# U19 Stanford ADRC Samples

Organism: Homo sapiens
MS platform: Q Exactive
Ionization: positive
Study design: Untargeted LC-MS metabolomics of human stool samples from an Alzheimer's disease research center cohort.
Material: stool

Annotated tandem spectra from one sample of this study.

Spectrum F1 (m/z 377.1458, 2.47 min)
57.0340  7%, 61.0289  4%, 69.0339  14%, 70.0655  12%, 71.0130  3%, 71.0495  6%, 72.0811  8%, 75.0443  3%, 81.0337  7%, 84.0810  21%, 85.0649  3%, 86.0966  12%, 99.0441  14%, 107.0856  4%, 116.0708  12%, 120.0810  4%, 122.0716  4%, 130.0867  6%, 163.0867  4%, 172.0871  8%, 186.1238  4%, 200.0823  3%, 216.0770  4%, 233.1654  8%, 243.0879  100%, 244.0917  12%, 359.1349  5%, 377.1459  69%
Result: Tentative: Riboflavin (C17H20N4O6, [M+H]+), Cc1cc2nc3c(=O)[nH]c(=O)nc-3n(CC(O)C(O)C(O)CO)c2cc1C, or a close isomer. Compound class: Pteridines and derivatives.
Peak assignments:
57.0340 C3H5O+
61.0289 C2H5O2+
69.0339 C4H5O+
71.0130 C3H3O2+
71.0495 C4H7O+
75.0443 C3H7O2+
81.0337 C5H5O+
99.0441 C5H7O2+
172.0871 C10H10N3+
200.0823 C11H10N3O+
216.0770 C11H10N3O2+
243.0879 C12H11N4O2+
359.1349 C17H19N4O5+ (H2O lost)
377.1459 precursor

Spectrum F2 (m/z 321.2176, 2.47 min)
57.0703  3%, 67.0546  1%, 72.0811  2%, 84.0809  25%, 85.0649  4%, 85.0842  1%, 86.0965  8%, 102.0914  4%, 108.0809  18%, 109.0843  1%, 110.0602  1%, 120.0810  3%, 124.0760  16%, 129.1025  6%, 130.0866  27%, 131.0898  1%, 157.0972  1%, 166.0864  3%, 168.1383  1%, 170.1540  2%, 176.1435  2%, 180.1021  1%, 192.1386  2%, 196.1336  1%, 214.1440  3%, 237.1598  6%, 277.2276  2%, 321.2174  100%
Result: Ion C18H29N2O3+, likely [M+H]+ of C18H28N2O3; structure open. (p = 0.72).
Peak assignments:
57.0703 C4H9+
67.0546 C5H7+
72.0811 C4H10N+
84.0809 C5H10N+
85.0649 C5H9O+
86.0965 C5H12N+
102.0914 C5H12NO+
108.0809 C7H10N+
110.0602 C6H8NO+
120.0810 C8H10N+
124.0760 C7H10NO+
129.1025 C6H13N2O+
130.0866 C6H12NO2+
157.0972 C7H13N2O2+
166.0864 C9H12NO2+
168.1383 C10H18NO+
170.1540 C10H20NO+
176.1435 C12H18N+
180.1021 C10H14NO2+
192.1386 C12H18NO+
196.1336 C11H18NO2+
214.1440 C11H20NO3+
237.1598 C13H21N2O2+ (C5H8O lost)
277.2276 C17H29N2O+ (CO2 lost)
321.2174 precursor

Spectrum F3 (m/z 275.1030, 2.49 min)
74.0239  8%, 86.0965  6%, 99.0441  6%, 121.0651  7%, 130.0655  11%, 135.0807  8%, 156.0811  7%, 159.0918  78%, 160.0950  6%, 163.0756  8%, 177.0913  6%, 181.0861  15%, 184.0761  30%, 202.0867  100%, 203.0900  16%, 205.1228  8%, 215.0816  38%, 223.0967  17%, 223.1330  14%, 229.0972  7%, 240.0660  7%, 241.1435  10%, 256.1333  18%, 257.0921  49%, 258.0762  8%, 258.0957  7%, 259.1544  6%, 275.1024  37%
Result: C14H15N2O4+ fits the precursor and fragments; [M+H]+ of C14H14N2O4. Structure not assigned.
Peak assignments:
74.0239 C2H4NO2+
99.0441 C5H7O2+
121.0651 C8H9O+
130.0655 C9H8N+
135.0807 C9H11O+
156.0811 C11H10N+
159.0918 C10H11N2+
163.0756 C10H11O2+
177.0913 C11H13O2+ (C3H2N2O2 lost)
181.0861 C10H13O3+ (C4H2N2O lost)
184.0761 C12H10NO+ (C2H5NO3 lost)
202.0867 C12H12NO2+ (C2H3NO2 lost)
215.0816 C12H11N2O2+ (C2H4O2 lost)
229.0972 C13H13N2O2+ (CH2O2 lost)
240.0660 C14H10NO3+ (H2O + NH3 lost)
257.0921 C14H13N2O3+ (H2O lost)
258.0762 C14H12NO4+ (NH3 lost)
275.1024 precursor

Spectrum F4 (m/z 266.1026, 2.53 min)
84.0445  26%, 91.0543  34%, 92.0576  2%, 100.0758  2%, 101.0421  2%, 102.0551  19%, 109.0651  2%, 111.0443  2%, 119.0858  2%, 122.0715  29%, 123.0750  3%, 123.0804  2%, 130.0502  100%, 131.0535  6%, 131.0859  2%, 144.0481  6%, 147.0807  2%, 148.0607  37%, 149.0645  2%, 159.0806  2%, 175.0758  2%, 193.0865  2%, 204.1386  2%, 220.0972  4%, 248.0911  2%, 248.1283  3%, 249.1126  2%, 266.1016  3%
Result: [M+H]+ of C13H15NO5. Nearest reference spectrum N-Phenylacetylglutamic acid, O=C(O)CCC(NC(=O)Cc1ccccc1)C(=O)O; the fit is partial, so an isomer is as likely. Belongs to Organic acids and derivatives > Carboxylic acids and derivatives.
Peak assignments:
84.0445 C4H6NO+
91.0543 C7H7+
102.0551 C4H8NO2+
130.0502 C5H8NO3+
148.0607 C5H10NO4+
220.0972 C12H14NO3+ (CH2O2 lost)
266.1016 precursor

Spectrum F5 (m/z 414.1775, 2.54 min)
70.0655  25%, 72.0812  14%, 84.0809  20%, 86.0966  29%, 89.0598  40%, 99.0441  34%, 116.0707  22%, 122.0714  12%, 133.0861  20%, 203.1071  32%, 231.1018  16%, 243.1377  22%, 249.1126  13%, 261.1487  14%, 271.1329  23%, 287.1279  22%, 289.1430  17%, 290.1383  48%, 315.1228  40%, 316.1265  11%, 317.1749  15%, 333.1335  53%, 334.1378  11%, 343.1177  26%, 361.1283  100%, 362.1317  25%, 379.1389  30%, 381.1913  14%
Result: Composition C19H28NO9+; not identified further. (p = 0.93).
Peak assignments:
89.0598 C4H9O2+
99.0441 C5H7O2+
133.0861 C6H13O3+
203.1071 C13H15O2+
231.1018 C14H15O3+
243.1377 C16H19O2+
249.1126 C14H17O4+
261.1487 C16H21O3+
271.1329 C17H19O3+
287.1279 C17H19O4+
289.1430 C17H21O4+
290.1383 C16H20NO4+
315.1228 C18H19O5+ (CH9NO4 lost)
333.1335 C18H21O6+ (CH7NO3 lost)
343.1177 C19H19O6+ (H9NO3 lost)
361.1283 C19H21O7+ (2 H2O + NH3 lost)
379.1389 C19H23O8+ (H2O + NH3 lost)

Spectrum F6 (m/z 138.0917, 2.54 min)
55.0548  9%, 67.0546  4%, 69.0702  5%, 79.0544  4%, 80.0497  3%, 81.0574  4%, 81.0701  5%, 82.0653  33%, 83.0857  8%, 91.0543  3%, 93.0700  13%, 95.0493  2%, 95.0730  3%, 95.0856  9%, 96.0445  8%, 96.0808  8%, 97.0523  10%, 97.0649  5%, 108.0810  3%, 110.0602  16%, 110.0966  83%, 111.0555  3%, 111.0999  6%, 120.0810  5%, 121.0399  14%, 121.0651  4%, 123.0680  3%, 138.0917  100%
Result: Tentative composition C8H12NO+. (p = 0.85).
Peak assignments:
55.0548 C4H7+ (C4H5NO lost)
67.0546 C5H7+ (C3H5NO lost)
69.0702 C5H9+ (C3H3NO lost)
79.0544 C6H7+ (C2H5NO lost)
81.0701 C6H9+ (C2H3NO lost)
82.0653 C5H8N+ (C3H4O lost)
83.0857 C6H11+ (C2HNO lost)
93.0700 C7H9+ (CH3NO lost)
95.0856 C7H11+ (HNCO lost)
96.0445 C5H6NO+ (C3H6 lost)
96.0808 C6H10N+ (C2H2O lost)
97.0649 C6H9O+ (C2H3N lost)
110.0602 C6H8NO+ (C2H4 lost)
110.0966 C7H12N+ (CO lost)
120.0810 C8H10N+ (H2O lost)
121.0651 C8H9O+ (NH3 lost)
138.0917 precursor

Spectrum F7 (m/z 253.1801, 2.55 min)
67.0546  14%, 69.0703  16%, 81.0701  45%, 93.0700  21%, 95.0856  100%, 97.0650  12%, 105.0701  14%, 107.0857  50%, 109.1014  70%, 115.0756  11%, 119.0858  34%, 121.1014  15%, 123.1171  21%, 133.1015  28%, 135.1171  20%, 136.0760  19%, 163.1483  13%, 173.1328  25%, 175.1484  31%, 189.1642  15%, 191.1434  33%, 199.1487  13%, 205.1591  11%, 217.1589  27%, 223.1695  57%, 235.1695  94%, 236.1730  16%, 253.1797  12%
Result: Ion C15H25O3+, likely [M+H]+ of C15H24O3; structure open. (p = 0.88).
Peak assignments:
67.0546 C5H7+
69.0703 C5H9+
81.0701 C6H9+
93.0700 C7H9+
95.0856 C7H11+
97.0650 C6H9O+
105.0701 C8H9+
107.0857 C8H11+
109.1014 C8H13+
115.0756 C6H11O2+
119.0858 C9H11+
121.1014 C9H13+
123.1171 C9H15+
133.1015 C10H13+
135.1171 C10H15+
163.1483 C12H19+ (C3H6O3 lost)
173.1328 C13H17+ (C2H8O3 lost)
175.1484 C13H19+ (C2H6O3 lost)
189.1642 C14H21+ (CH2O2 + H2O lost)
191.1434 C13H19O+ (C2H6O2 lost)
199.1487 C15H19+ (3 H2O lost)
205.1591 C14H21O+ (CH4O2 lost)
217.1589 C15H21O+ (2 H2O lost)
223.1695 C14H23O2+ (CH2O lost)
235.1695 C15H23O2+ (H2O lost)
253.1797 precursor

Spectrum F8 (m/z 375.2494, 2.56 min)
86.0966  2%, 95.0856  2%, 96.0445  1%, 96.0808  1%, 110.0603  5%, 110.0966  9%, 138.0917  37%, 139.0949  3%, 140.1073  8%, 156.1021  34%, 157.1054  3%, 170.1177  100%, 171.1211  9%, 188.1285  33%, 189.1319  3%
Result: Composition C18H35N2O6+; not identified further. (p = 0.95).
Peak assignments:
110.0603 C6H8NO+
110.0966 C7H12N+
138.0917 C8H12NO+
140.1073 C8H14NO+
156.1021 C8H14NO2+
170.1177 C9H16NO2+
188.1285 C9H18NO3+
